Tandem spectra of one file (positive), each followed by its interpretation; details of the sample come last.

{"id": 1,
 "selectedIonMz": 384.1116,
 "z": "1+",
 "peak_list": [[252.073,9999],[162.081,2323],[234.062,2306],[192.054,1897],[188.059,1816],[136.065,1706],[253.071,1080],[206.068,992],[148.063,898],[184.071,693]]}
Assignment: Putatively S-N6-succinyladenosine (C14H17N5O8, [M+H]+): O=C(O)CC(Nc1ncnc2c1ncn2C1OC(CO)C(O)C1O)C(=O)O. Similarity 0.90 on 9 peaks. Eluted at 0.8 min.
Peak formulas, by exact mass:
m/z 192.054 C7H6N5O2+
m/z 188.059 C8H6N5O+
m/z 148.063 C6H6N5+

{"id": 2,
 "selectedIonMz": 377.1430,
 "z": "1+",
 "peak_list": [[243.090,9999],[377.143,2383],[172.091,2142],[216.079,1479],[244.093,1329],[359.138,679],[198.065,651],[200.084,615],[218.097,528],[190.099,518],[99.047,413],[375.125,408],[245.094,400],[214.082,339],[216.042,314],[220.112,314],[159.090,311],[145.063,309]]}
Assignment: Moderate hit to Riboflavin, Cc1cc2nc3c(=O)[nH]c(=O)nc-3n(CC(O)C(O)C(O)CO)c2cc1C; C17H20N4O6 as [M+H]+. The formula is firmer than the structure. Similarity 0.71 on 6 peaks. Eluted at 2.8 min.
Peak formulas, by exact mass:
m/z 359.138 C17H19N4O5+ loss of H2O

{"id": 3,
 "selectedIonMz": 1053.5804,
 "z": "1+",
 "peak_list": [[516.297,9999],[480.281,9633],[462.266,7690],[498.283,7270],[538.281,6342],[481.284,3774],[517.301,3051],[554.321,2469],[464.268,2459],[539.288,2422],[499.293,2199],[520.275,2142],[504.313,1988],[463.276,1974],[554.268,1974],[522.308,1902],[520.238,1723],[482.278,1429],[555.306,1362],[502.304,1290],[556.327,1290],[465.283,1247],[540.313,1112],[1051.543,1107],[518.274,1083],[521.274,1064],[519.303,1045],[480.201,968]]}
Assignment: The ion is C52H90N2NaO14S2+. Eluted at 4.2 min.

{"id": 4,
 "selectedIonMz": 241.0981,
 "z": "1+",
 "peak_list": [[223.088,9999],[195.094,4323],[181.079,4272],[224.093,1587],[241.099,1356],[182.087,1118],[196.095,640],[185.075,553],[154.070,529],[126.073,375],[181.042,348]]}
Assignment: Formula C14H12N2O2, ion [M+H]+. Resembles 3-(9H-pyrido(3,4-b)indol-1-yl)propanoic acid (c1ccc2[nH]c3c(CCC(=O)O)nccc3c2c1) but not peak for peak; possibly an isomer. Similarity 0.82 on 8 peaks. Eluted at 2.9 min.
Peak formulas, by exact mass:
m/z 241.099 C14H13N2O2+ (precursor)
m/z 223.088 C14H11N2O+ loss of H2O
m/z 195.094 C13H11N2+ loss of CH2O2
m/z 181.079 C12H9N2+ loss of C2H4O2

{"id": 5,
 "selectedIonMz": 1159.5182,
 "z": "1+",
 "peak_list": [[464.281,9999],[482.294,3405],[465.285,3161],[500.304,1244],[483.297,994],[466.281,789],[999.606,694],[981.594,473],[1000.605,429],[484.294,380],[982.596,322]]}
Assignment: [2M+H]+ of C26H45NO9S2; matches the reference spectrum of CC(CCC(=O)NCCS(=O)(=O)O)C1CCC2C3CCC4CC(OS(=O)(=O)O)CCC4(C)C3CC(O)C12C. A positional isomer or stereoisomer could give the same spectrum. Eluted at 4.0 min.

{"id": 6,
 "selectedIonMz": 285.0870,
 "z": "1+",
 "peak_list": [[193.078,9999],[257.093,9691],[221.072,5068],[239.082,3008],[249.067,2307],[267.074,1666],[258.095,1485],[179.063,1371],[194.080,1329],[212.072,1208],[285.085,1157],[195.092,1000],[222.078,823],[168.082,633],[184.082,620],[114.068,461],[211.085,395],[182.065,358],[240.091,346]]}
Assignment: Likely formula C15H12N2O4 ([M+H]+, ion C15H13N2O4+). Eluted at 2.9 min.
Possible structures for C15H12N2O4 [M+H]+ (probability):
1-(2-carboxyethyl)-3-carboxy-beta-carboline, O=C(O)CCc1nc(C(=O)O)cc2c1[nH]c1ccccc12: 50%
not listed: 50%
Peak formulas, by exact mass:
m/z 257.093 C14H13N2O3+ loss of CO
m/z 249.067 C15H9N2O2+ loss of 2 H2O
m/z 239.082 C14H11N2O2+ loss of CH2O2
m/z 221.072 C14H9N2O+ loss of CH2O2 + H2O
m/z 212.072 C13H10NO2+ loss of C2H3NO2
m/z 195.092 C13H11N2+ loss of C2H2O4
m/z 193.078 C13H9N2+ loss of C2H4O4
m/z 179.063 C12H7N2+
m/z 168.082 C12H10N+

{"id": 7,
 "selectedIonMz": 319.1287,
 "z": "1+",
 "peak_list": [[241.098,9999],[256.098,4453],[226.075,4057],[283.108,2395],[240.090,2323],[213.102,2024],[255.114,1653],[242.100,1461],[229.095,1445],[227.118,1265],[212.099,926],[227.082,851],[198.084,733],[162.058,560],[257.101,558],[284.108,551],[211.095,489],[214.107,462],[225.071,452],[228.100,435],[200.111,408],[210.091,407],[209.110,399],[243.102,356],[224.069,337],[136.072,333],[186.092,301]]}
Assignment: Likely formula C16H18N2O5 ([M+H]+, ion C16H19N2O5+). Eluted at 3.3 min.
Possible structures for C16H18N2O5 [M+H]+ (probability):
C=CC1=C(C)C(O)(C=C2NC(=O)C(CCC(=O)O)=C2C)NC1=O: 10%
C=CC1=C(C)C(=O)NC1(O)C=C1NC(=O)C(CCC(=O)O)=C1C: 8%
C=CC1=C(C)C(=O)NC1=CC1(O)NC(=O)C(CCC(=O)O)=C1C: 5%
not listed: 77%
Peak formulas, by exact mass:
m/z 283.108 C16H15N2O3+ loss of 2 H2O
m/z 256.098 C15H14NO3+ loss of CH5NO2
m/z 255.114 C15H15N2O2+ loss of CH2O2 + H2O
m/z 241.098 C14H13N2O2+ loss of C2H6O3
m/z 227.118 C14H15N2O+ loss of C2H4O4
m/z 227.082 C13H11N2O2+ loss of C3H8O3
m/z 213.102 C13H13N2O+
m/z 210.091 C14H12NO+

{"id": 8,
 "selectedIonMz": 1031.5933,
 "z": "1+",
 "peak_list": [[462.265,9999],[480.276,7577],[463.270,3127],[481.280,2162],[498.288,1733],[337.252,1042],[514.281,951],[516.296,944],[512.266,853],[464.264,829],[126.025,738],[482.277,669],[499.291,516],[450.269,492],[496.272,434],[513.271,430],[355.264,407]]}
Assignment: The ion is C52H91N2O14S2+. Eluted at 3.8 min.
Possible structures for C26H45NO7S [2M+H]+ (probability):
taurohyocholic acid, CC(CCC(=O)NCCS(=O)(=O)O)C1CCC2C3C(O)C(O)C4CC(O)CCC4(C)C3CCC12C: 30%
not listed: 70%
Peak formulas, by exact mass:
m/z 462.265 C29H36NO4+

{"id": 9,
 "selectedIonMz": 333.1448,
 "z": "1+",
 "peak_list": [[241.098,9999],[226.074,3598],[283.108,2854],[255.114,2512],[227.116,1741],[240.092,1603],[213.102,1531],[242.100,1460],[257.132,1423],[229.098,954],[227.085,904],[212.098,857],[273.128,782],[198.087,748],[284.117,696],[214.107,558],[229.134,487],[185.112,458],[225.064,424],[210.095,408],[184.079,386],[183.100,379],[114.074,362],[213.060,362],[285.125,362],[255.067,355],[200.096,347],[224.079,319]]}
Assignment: Likely formula C17H20N2O5 ([M+H]+, ion C17H21N2O5+). Eluted at 3.7 min.
Peak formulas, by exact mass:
m/z 283.108 C16H15N2O3+ loss of CH6O2
m/z 257.132 C15H17N2O2+ loss of C2H4O3
m/z 255.114 C15H15N2O2+ loss of C2H6O3
m/z 241.098 C14H13N2O2+ loss of C3H8O3
m/z 229.134 C14H17N2O+
m/z 229.098 C13H13N2O2+
m/z 227.085 C13H11N2O2+
m/z 226.074 C10H12NO5+

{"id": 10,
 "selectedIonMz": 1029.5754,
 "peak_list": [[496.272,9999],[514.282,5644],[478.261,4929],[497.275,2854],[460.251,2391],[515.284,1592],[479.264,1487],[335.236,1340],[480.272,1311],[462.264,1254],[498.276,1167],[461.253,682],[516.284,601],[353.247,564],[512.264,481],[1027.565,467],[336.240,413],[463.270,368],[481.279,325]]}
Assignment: Unknown. Eluted at 4.0 min.

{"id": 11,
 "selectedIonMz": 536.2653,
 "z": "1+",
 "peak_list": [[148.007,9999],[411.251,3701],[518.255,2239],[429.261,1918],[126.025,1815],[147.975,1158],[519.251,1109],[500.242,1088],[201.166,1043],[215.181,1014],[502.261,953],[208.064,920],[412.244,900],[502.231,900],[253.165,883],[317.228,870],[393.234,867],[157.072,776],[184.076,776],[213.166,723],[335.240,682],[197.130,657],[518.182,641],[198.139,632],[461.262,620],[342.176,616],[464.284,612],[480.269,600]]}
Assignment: Likely formula C26H43NO7S ([M+Na]+, ion C26H43NNaO7S+). Eluted at 4.0 min.
Possible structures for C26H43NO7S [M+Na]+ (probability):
7-oxo-taurodeoxycholate, CC(CCC(=O)NCCS(=O)(=O)O)C1CCC2C3C(=O)CC4CC(O)CCC4(C)C3CC(O)C12C: 10%
CC(CCC(=O)NCCS(=O)(=O)O)C1CCC2C3C(=O)C(O)C4CC(O)CCC4(C)C3CCC12C (in silico): 6%
not listed: 84%
Peak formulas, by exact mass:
m/z 518.255 C26H41NNaO6S+ loss of H2O
m/z 429.261 C24H38NaO5+
m/z 411.251 C24H36NaO4+
m/z 393.234 C19H37O6S+
m/z 215.181 C16H23+
m/z 213.166 C16H21+
m/z 208.064 C7H14NO4S+
m/z 201.166 C15H21+
m/z 148.007 C4H6NO3S+

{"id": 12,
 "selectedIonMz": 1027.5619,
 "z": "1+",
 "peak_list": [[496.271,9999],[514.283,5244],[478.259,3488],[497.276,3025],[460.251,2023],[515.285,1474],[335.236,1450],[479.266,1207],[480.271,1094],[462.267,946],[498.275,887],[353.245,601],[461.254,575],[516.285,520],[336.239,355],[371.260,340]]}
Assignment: The ion is C52H87N2O14S2+. Likely class: Steroids and steroid derivatives. Eluted at 4.0 min.
Peak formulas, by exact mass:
m/z 353.245 C19H33N2O4+

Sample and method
Source given for the study: animalia
Mass spectrometer: maXis
Preparation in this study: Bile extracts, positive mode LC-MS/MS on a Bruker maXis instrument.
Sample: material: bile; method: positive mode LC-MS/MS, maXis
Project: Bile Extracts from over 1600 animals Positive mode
